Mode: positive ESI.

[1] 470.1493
x = 79.0543 | relInt = 12 | assignment = C6H7+
x = 81.0700 | relInt = 41 | assignment = C6H9+
x = 88.0393 | relInt = 29 | assignment = C3H6NO2+
x = 95.0856 | relInt = 74 | assignment = C7H11+
x = 99.0806 | relInt = 11 | assignment = C6H11O+
x = 113.0419 | relInt = 55 | assignment = C6H9S+
x = 123.0442 | relInt = 20 | assignment = C7H7O2+
x = 123.0805 | relInt = 100 | assignment = C8H11O+
x = 130.0500 | relInt = 31 | assignment = C5H8NO3+
x = 141.0911 | relInt = 23 | assignment = C8H13O2+
x = 151.0391 | relInt = 15 | assignment = C8H7O3+
x = 155.0526 | relInt = 19 | assignment = C8H11OS+
x = 162.0220 | relInt = 28 | assignment = C5H8NO3S+
x = 167.0339 | relInt = 56 | assignment = C8H7O4+
x = 169.0495 | relInt = 25 | assignment = C8H9O4+
x = 173.0632 | relInt = 38 | assignment = C8H13O2S+
x = 179.0485 | relInt = 25 | assignment = C13H7O+
x = 183.0111 | relInt = 28 | assignment = C8H7O3S+
x = 193.0497 | relInt = 49 | assignment = C10H9O4+
x = 195.0291 | relInt = 50 | assignment = C9H7O5+
x = 195.0992 | relInt = 10
x = 205.0496 | relInt = 15 | assignment = C11H9O4+
x = 257.0657 | relInt = 19 | assignment = C11H13O7+
x = 273.1125 | relInt = 27 | assignment = C16H17O4+
x = 291.1228 | relInt = 74 | assignment = C16H19O5+
x = 311.0638 | relInt = 17 | assignment = C13H13NO8+•
x = 323.0942 | relInt = 37 | assignment = C16H19O5S+
x = 327.0951 | relInt = 17 | assignment = C14H17NO8+•
Annotation?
Likely formula C21H27NO9S ([M+H]+, ion C21H28NO9S+). Likely class: Carboxylic acids and derivatives. RT = 3.3 min.
Possible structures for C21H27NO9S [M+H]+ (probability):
  0.21 CC(=O)NC(CS(=O)C1CCCC(C)OC(=O)Cc2cc(O)cc(O)c2C(=O)C1)C(=O)O (in silico)
  0.79 not listed

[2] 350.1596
x = 56.0498 | relInt = 6 | assignment = C3H6N+
x = 60.0447 | relInt = 18 | assignment = C2H6NO+
x = 67.0544 | relInt = 5 | assignment = C5H7+
x = 81.0336 | relInt = 6 | assignment = C5H5O+
x = 81.0700 | relInt = 42 | assignment = C6H9+
x = 95.0856 | relInt = 46 | assignment = C7H11+
x = 98.0602 | relInt = 6 | assignment = C5H8NO+
x = 98.0965 | relInt = 70 | assignment = C6H12N+
x = 99.0806 | relInt = 13 | assignment = C6H11O+
x = 123.0442 | relInt = 35 | assignment = C7H7O2+
x = 123.0805 | relInt = 100 | assignment = C8H11O+
x = 127.0391 | relInt = 6 | assignment = C6H7O3+
x = 140.1071 | relInt = 82 | assignment = C8H14NO+
x = 141.0911 | relInt = 49 | assignment = C8H13O2+
x = 151.0390 | relInt = 8 | assignment = C8H7O3+
x = 158.1176 | relInt = 9 | assignment = C8H16NO2+
x = 167.0340 | relInt = 7 | assignment = C8H7O4+
x = 169.0496 | relInt = 63 | assignment = C8H9O4+
x = 177.0547 | relInt = 5 | assignment = C10H9O3+
x = 182.1177 | relInt = 27 | assignment = C10H16NO2+
x = 193.0497 | relInt = 18 | assignment = C10H9O4+
x = 195.0290 | relInt = 10 | assignment = C9H7O5+
x = 205.0498 | relInt = 9 | assignment = C11H9O4+
x = 273.1124 | relInt = 25 | assignment = C16H17O4+ loss of C2H7NO2
x = 291.1228 | relInt = 30 | assignment = C16H19O5+ loss of C2H5NO
x = 308.1495 | relInt = 10 | assignment = C16H22NO5+ loss of C2H2O
x = 333.0773 | relInt = 5
x = 350.1598 | relInt = 43 | assignment = precursor
Annotation?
Likely formula C18H23NO6 ([M+H]+, ion C18H24NO6+). RT = 3.6 min

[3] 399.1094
x = 67.0544 | relInt = 8 | assignment = C5H7+
x = 81.0336 | relInt = 17 | assignment = C5H5O+
x = 81.0699 | relInt = 39 | assignment = C6H9+
x = 95.0855 | relInt = 75 | assignment = C7H11+
x = 105.0699 | relInt = 6 | assignment = C8H9+
x = 113.0055 | relInt = 9 | assignment = C5H5OS+
x = 123.0442 | relInt = 24 | assignment = C7H7O2+
x = 123.0805 | relInt = 94 | assignment = C8H11O+
x = 141.0910 | relInt = 15 | assignment = C8H13O2+
x = 151.0390 | relInt = 15 | assignment = C8H7O3+
x = 167.0339 | relInt = 32 | assignment = C8H7O4+
x = 169.0496 | relInt = 37 | assignment = C8H9O4+
x = 177.0544 | relInt = 9 | assignment = C10H9O3+
x = 188.0684 | relInt = 8
x = 189.0552 | relInt = 6 | assignment = C11H9O3+
x = 193.0496 | relInt = 51 | assignment = C10H9O4+
x = 195.0289 | relInt = 40 | assignment = C9H7O5+
x = 205.0495 | relInt = 17 | assignment = C11H9O4+
x = 213.0576 | relInt = 13 | assignment = C10H13O3S+
x = 221.0444 | relInt = 6 | assignment = C11H9O5+
x = 231.0684 | relInt = 10 | assignment = C10H15O4S+
x = 245.1170 | relInt = 8 | assignment = C15H17O3+
x = 273.1123 | relInt = 30 | assignment = C16H17O4+
x = 291.1228 | relInt = 100 | assignment = C16H19O5+
x = 292.1257 | relInt = 11
x = 301.1522 | relInt = 13
x = 382.0928 | relInt = 10
x = 399.1148 | relInt = 6 | assignment = precursor
Annotation?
Likely formula C18H22O8S ([M+H]+, ion C18H23O8S+). Likely class: Macrolides and analogues. RT = 3.4 min.
Possible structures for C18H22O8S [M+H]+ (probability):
  0.11 CC1CCCC(S(=O)CC(=O)O)CC(=O)c2c(O)cc(O)cc2CC(=O)O1 (in silico)
  0.04 CC1CCCC(SC(O)C(=O)O)CC(=O)c2c(O)cc(O)cc2CC(=O)O1 (in silico)
  0.85 not listed

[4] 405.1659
x = 55.0546 | relInt = 11 | assignment = C4H7+
x = 69.0700 | relInt = 3
x = 81.0700 | relInt = 13 | assignment = C6H9+
x = 86.0964 | relInt = 3
x = 95.0856 | relInt = 7 | assignment = C7H11+
x = 97.0397 | relInt = 38 | assignment = C4H5N2O+
x = 97.1012 | relInt = 12 | assignment = C7H13+
x = 99.0805 | relInt = 8 | assignment = C6H11O+
x = 118.0322 | relInt = 18
x = 120.0478 | relInt = 4
x = 123.0806 | relInt = 4 | assignment = C8H11O+
x = 151.0393 | relInt = 4
x = 167.0340 | relInt = 60 | assignment = C8H7O4+
x = 168.0371 | relInt = 4
x = 189.0549 | relInt = 3
x = 193.0494 | relInt = 4 | assignment = C10H9O4+
x = 195.0290 | relInt = 94 | assignment = C9H7O5+
x = 196.0324 | relInt = 5
x = 247.1671 | relInt = 3
x = 273.1133 | relInt = 4 | assignment = C16H17O4+
x = 291.1224 | relInt = 7 | assignment = C16H19O5+
x = 313.1043 | relInt = 3
x = 339.1202 | relInt = 4
x = 365.0270 | relInt = 3
x = 387.1553 | relInt = 100 | assignment = C20H23N2O6+ loss of H2O
x = 387.2142 | relInt = 9
x = 388.1588 | relInt = 16
x = 405.1647 | relInt = 60 | assignment = precursor
Which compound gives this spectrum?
Best formula C20H24N2O7 as [M+H]+; not identified further. RT = 3.6 min

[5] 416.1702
x = 55.0546 | relInt = 4 | assignment = C4H7+
x = 58.0655 | relInt = 11 | assignment = C3H8N+
x = 81.0447 | relInt = 5
x = 81.0699 | relInt = 5 | assignment = C6H9+
x = 116.0706 | relInt = 4 | assignment = C5H10NO2+
x = 123.0441 | relInt = 7 | assignment = C7H7O2+
x = 127.0503 | relInt = 15
x = 134.0968 | relInt = 3
x = 167.0340 | relInt = 18 | assignment = C8H7O4+
x = 195.0289 | relInt = 22 | assignment = C9H7O5+
x = 202.1234 | relInt = 6 | assignment = C13H16NO+
x = 204.1386 | relInt = 26 | assignment = C13H18NO+
x = 206.1177 | relInt = 7 | assignment = C12H16NO2+
x = 220.1331 | relInt = 8 | assignment = C13H18NO2+
x = 222.1490 | relInt = 12 | assignment = C13H20NO2+
x = 230.1177 | relInt = 17 | assignment = C14H16NO2+
x = 248.1283 | relInt = 65 | assignment = C14H18NO3+
x = 249.1318 | relInt = 6
x = 266.1389 | relInt = 100 | assignment = C14H20NO4+
x = 267.1425 | relInt = 9
x = 272.1755 | relInt = 7
x = 284.0917 | relInt = 9 | assignment = C16H14NO4+
x = 312.1704 | relInt = 4
x = 370.1650 | relInt = 6 | assignment = C21H24NO5+ loss of CH2O2
x = 380.1492 | relInt = 5 | assignment = C22H22NO5+ loss of 2 H2O
x = 398.1600 | relInt = 62 | assignment = C22H24NO6+ loss of H2O
x = 399.1635 | relInt = 11
x = 416.1707 | relInt = 48 | assignment = precursor
Which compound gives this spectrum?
Likely formula C22H25NO7 ([M+H]+, ion C22H26NO7+). RT = 3.3 min

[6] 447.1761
x = 55.0546 | relInt = 11 | assignment = C4H7+
x = 81.0699 | relInt = 14 | assignment = C6H9+
x = 86.0965 | relInt = 3
x = 95.0856 | relInt = 6 | assignment = C7H11+
x = 97.1012 | relInt = 10 | assignment = C7H13+
x = 99.0805 | relInt = 10 | assignment = C6H11O+
x = 111.0553 | relInt = 13 | assignment = C5H7N2O+
x = 123.0805 | relInt = 5 | assignment = C8H11O+
x = 139.0503 | relInt = 20 | assignment = C6H7N2O2+
x = 157.0608 | relInt = 23 | assignment = C6H9N2O3+
x = 158.0269 | relInt = 7
x = 167.0339 | relInt = 64 | assignment = C8H7O4+
x = 168.0372 | relInt = 4
x = 189.0547 | relInt = 3
x = 193.0496 | relInt = 4 | assignment = C10H9O4+
x = 195.0289 | relInt = 77 | assignment = C9H7O5+
x = 196.0323 | relInt = 4
x = 262.0710 | relInt = 7 | assignment = C13H12NO5+
x = 273.1123 | relInt = 3
x = 289.0819 | relInt = 3
x = 291.1226 | relInt = 5 | assignment = C16H19O5+
x = 313.1044 | relInt = 4
x = 369.1444 | relInt = 11 | assignment = C20H21N2O5+ loss of C2H6O3
x = 387.1550 | relInt = 8 | assignment = C20H23N2O6+ loss of C2H4O2
x = 397.1393 | relInt = 5 | assignment = C21H21N2O6+ loss of CH6O2
x = 429.1657 | relInt = 22 | assignment = C22H25N2O7+ loss of H2O
x = 430.1692 | relInt = 4
x = 447.1781 | relInt = 100 | assignment = precursor
What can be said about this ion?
Likely formula C22H26N2O8 ([M+H]+, ion C22H27N2O8+). RT = 3.3 min

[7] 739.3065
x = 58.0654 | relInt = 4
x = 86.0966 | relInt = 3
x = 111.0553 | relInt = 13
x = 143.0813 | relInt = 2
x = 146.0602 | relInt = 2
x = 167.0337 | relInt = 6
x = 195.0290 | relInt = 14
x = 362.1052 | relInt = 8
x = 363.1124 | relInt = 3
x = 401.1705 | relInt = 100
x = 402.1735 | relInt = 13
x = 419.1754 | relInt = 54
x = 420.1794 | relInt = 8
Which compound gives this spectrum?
Not annotated. RT = 3.7 min

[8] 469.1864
x = 81.0700 | relInt = 5 | assignment = C6H9+
x = 95.0856 | relInt = 6 | assignment = C7H11+
x = 113.0420 | relInt = 2
x = 123.0443 | relInt = 2
x = 123.0805 | relInt = 10 | assignment = C8H11O+
x = 130.0499 | relInt = 2
x = 141.0910 | relInt = 2
x = 151.0391 | relInt = 2
x = 162.0220 | relInt = 5
x = 167.0340 | relInt = 7 | assignment = C8H7O4+
x = 169.0492 | relInt = 3
x = 179.0485 | relInt = 8 | assignment = C13H7O+
x = 191.0703 | relInt = 18 | assignment = C11H11O3+
x = 193.0497 | relInt = 5 | assignment = C10H9O4+
x = 195.0289 | relInt = 8 | assignment = C9H7O5+
x = 235.0966 | relInt = 100 | assignment = C13H15O4+
x = 236.0998 | relInt = 8
x = 273.1121 | relInt = 3
x = 291.1228 | relInt = 11 | assignment = C16H19O5+
x = 323.0949 | relInt = 3
x = 421.2478 | relInt = 4
Identity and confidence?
Composition C26H29O8+; not identified further. RT = 3.4 min

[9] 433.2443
x = 58.0654 | relInt = 100 | assignment = C3H8N+
x = 81.0699 | relInt = 4
x = 86.0964 | relInt = 5 | assignment = C5H12N+
x = 99.0805 | relInt = 4
x = 114.0915 | relInt = 3
x = 120.0808 | relInt = 6 | assignment = C8H10N+
x = 123.0804 | relInt = 2
x = 132.0808 | relInt = 36 | assignment = C9H10N+
x = 160.0758 | relInt = 2
x = 167.0338 | relInt = 2
x = 171.1492 | relInt = 29 | assignment = C9H19N2O+
x = 188.0705 | relInt = 5 | assignment = C11H10NO2+
x = 195.0290 | relInt = 3
x = 195.1493 | relInt = 2
x = 199.1442 | relInt = 18 | assignment = C10H19N2O2+
x = 223.1440 | relInt = 3
x = 235.1077 | relInt = 60 | assignment = C12H15N2O3+
x = 236.1110 | relInt = 5
x = 275.0549 | relInt = 3
x = 301.1544 | relInt = 4
x = 327.1703 | relInt = 2
x = 348.1916 | relInt = 4 | assignment = C18H26N3O4+ loss of C4H7NO
x = 358.2125 | relInt = 16 | assignment = C20H28N3O3+ loss of C2H5NO2
x = 359.2153 | relInt = 2
x = 372.1631 | relInt = 3
x = 433.2425 | relInt = 2 | assignment = precursor
Best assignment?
Likely formula C22H32N4O5 ([M+H]+, ion C22H33N4O5+). Likely class: Carboxylic acids and derivatives. RT = 3.5 min

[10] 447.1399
x = 158.0270 | relInt = 3
x = 167.0340 | relInt = 9
x = 193.0497 | relInt = 6 | assignment = C10H9O4+
x = 195.0290 | relInt = 11
x = 206.0813 | relInt = 22 | assignment = C11H12NO3+
x = 234.0762 | relInt = 38 | assignment = C12H12NO4+ from *N(C)c1cc2ccc(OC)c(OC)c2oc1=O
x = 235.0802 | relInt = 4
x = 247.0471 | relInt = 5
x = 262.0711 | relInt = 100 | assignment = C13H12NO5+ from *C(=O)N(C)c1cc2ccc(OC)c(OC)c2oc1=O
x = 263.0745 | relInt = 9
x = 303.0977 | relInt = 5 | assignment = C15H15N2O5+
Annotation?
Level 2: Trichodermamide C | C21H22N2O9 | [M+H]+ | COc1ccc2cc(N(C)C(=O)C3=NOC4C(O)C=CC(O)C4(O)C3)c(=O)oc2c1OC Isomers are not excluded. Compound class: Coumarins and derivatives. RT = 3.3 min

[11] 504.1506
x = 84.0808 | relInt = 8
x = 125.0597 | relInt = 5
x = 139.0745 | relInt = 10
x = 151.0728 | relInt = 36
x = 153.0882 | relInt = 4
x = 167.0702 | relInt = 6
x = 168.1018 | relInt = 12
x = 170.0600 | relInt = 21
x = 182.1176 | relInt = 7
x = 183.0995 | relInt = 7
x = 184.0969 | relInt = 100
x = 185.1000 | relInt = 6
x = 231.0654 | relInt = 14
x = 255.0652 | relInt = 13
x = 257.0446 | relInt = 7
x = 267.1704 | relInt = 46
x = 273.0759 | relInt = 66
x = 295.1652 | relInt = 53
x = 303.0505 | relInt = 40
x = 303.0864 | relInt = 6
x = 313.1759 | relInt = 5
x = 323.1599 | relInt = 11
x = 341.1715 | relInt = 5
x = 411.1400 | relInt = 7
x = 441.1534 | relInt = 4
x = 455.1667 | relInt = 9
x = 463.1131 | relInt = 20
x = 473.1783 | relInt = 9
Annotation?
Unknown. RT = 3.6 min

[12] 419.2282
x = 58.0655 | relInt = 100 | assignment = C3H8N+
x = 86.0965 | relInt = 77 | assignment = C5H12N+
x = 97.0397 | relInt = 9 | assignment = C4H5N2O+
x = 111.0553 | relInt = 6 | assignment = C5H7N2O+
x = 115.0867 | relInt = 26 | assignment = C5H11N2O+
x = 118.0651 | relInt = 7 | assignment = C8H8N+
x = 120.0809 | relInt = 8 | assignment = C8H10N+
x = 141.0659 | relInt = 12 | assignment = C6H9N2O2+
x = 143.0816 | relInt = 55 | assignment = C6H11N2O2+
x = 146.0601 | relInt = 44 | assignment = C9H8NO+
x = 167.0340 | relInt = 16 | assignment = C8H7O4+
x = 169.0609 | relInt = 14 | assignment = C7H9N2O3+
x = 171.1129 | relInt = 13 | assignment = C8H15N2O2+
x = 171.1492 | relInt = 14 | assignment = C9H19N2O+
x = 195.0290 | relInt = 26 | assignment = C9H7O5+
x = 203.0818 | relInt = 26 | assignment = C11H11N2O2+
x = 228.1344 | relInt = 9 | assignment = C10H18N3O3+
x = 256.1665 | relInt = 6 | assignment = C12H22N3O3+
x = 288.1347 | relInt = 13 | assignment = C15H18N3O3+
x = 296.1605 | relInt = 8 | assignment = C14H22N3O4+
x = 306.1449 | relInt = 16 | assignment = C15H20N3O4+
x = 313.1871 | relInt = 13 | assignment = C14H25N4O4+
x = 362.1051 | relInt = 62
x = 363.1117 | relInt = 25
x = 383.2579 | relInt = 8
x = 387.1552 | relInt = 22
x = 401.1662 | relInt = 25
x = 401.2645 | relInt = 7
Which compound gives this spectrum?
Likely formula C21H30N4O5 ([M+H]+, ion C21H31N4O5+). Likely class: Carboxylic acids and derivatives. RT = 3.7 min

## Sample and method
Organism or sample type: Alternaria
Mass spectrometer: Q Exactive
Method: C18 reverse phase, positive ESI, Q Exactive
Material: fungal culture extract
Extract: ethyl acetate
Time: 3 weeks
Dataset: Chemical and Genetic Fungal Diversity
Tags: LCMS, ALTERNARIA
